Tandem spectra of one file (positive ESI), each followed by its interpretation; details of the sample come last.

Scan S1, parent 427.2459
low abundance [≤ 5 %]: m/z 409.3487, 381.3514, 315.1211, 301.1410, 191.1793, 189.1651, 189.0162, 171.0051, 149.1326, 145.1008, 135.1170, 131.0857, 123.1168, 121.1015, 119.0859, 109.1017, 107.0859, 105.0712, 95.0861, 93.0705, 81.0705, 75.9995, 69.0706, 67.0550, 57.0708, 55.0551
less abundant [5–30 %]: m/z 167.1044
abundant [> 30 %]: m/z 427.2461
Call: C24H36NaO5+; most likely C24H36O5 as [M+Na]+. No structure assigned. CE 27.5.
Peak assignments: m/z 55.0551 C4H7+; m/z 57.0708 C4H9+; m/z 67.0550 C5H7+; m/z 69.0706 C5H9+; m/z 81.0705 C6H9+; m/z 93.0705 C7H9+; m/z 95.0861 C7H11+; m/z 107.0859 C8H11+; m/z 109.1017 C8H13+; m/z 119.0859 C9H11+; m/z 121.1015 C9H13+; m/z 123.1168 C9H15+; m/z 131.0857 C10H11+; m/z 135.1170 C10H15+; m/z 145.1008 C11H13+; m/z 149.1326 C11H17+; m/z 167.1044 C8H16NaO2+; m/z 189.0162 C8H6NaO4+; m/z 189.1651 C14H21+; m/z 191.1793 C14H23+; m/z 301.1410 C16H22NaO4+; m/z 315.1211 C16H20NaO5+; m/z 427.2461 precursor

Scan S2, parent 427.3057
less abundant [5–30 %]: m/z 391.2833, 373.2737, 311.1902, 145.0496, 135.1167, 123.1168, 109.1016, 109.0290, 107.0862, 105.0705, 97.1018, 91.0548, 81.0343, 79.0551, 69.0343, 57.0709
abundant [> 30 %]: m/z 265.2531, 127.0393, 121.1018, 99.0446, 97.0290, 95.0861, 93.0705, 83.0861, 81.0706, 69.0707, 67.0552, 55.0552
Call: Tentative composition C24H43O6+. CE 27.5.
Peak assignments: m/z 55.0552 C4H7+; m/z 57.0709 C4H9+; m/z 67.0552 C5H7+; m/z 69.0343 C4H5O+; m/z 69.0707 C5H9+; m/z 79.0551 C6H7+; m/z 81.0343 C5H5O+; m/z 81.0706 C6H9+; m/z 83.0861 C6H11+; m/z 91.0548 C7H7+; m/z 93.0705 C7H9+; m/z 95.0861 C7H11+; m/z 97.0290 C5H5O2+; m/z 97.1018 C7H13+; m/z 99.0446 C5H7O2+; m/z 105.0705 C8H9+; m/z 107.0862 C8H11+; m/z 109.0290 C6H5O2+; m/z 109.1016 C8H13+; m/z 121.1018 C9H13+; m/z 123.1168 C9H15+; m/z 127.0393 C6H7O3+; m/z 135.1167 C10H15+; m/z 145.0496 C6H9O4+; m/z 265.2531 C18H33O+; m/z 373.2737 C24H37O3+

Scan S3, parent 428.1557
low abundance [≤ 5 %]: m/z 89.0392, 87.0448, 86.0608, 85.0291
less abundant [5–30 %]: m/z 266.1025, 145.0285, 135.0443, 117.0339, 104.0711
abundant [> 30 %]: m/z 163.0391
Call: The ion is C19H26NO10+. CE 27.5.
Peak assignments: m/z 86.0608 C4H8NO+; m/z 104.0711 C4H10NO2+; m/z 117.0339 C8H5O+; m/z 135.0443 C8H7O2+; m/z 145.0285 C9H5O2+; m/z 163.0391 C9H7O3+; m/z 266.1025 C13H16NO5+

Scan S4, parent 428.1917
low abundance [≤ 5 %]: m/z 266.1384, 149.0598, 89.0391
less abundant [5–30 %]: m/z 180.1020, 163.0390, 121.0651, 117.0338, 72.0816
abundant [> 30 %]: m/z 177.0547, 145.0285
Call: The ion is C20H30NO9+. CE 27.5.
Peak assignments: m/z 72.0816 C4H10N+; m/z 117.0338 C8H5O+; m/z 121.0651 C8H9O+; m/z 145.0285 C9H5O2+; m/z 149.0598 C9H9O2+; m/z 163.0390 C9H7O3+; m/z 177.0547 C10H9O3+; m/z 180.1020 C10H14NO2+

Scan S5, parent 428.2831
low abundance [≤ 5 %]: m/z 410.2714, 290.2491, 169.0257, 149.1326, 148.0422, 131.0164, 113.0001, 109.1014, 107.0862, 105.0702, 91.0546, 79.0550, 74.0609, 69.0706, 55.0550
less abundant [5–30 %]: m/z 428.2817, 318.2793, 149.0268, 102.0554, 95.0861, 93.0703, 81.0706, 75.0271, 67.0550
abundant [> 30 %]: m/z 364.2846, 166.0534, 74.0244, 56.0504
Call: C23H42NO4S+; most likely C23H41NO4S as [M+H]+. No structure assigned. CE 27.5.
Peak assignments: m/z 56.0504 C3H6N+; m/z 67.0550 C5H7+; m/z 69.0706 C5H9+; m/z 74.0244 C2H4NO2+; m/z 79.0550 C6H7+; m/z 81.0706 C6H9+; m/z 93.0703 C7H9+; m/z 95.0861 C7H11+; m/z 102.0554 C4H8NO2+; m/z 149.0268 C5H9O3S+; m/z 166.0534 C5H12NO3S+; m/z 318.2793 C21H36NO+; m/z 364.2846 C22H38NO3+; m/z 428.2817 precursor

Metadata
Study organism: Bassia scoparia
Instrument: Q Exactive
Dataset: Reference metabolome of Bassia scoparia, several tissues, redundant spectra removed
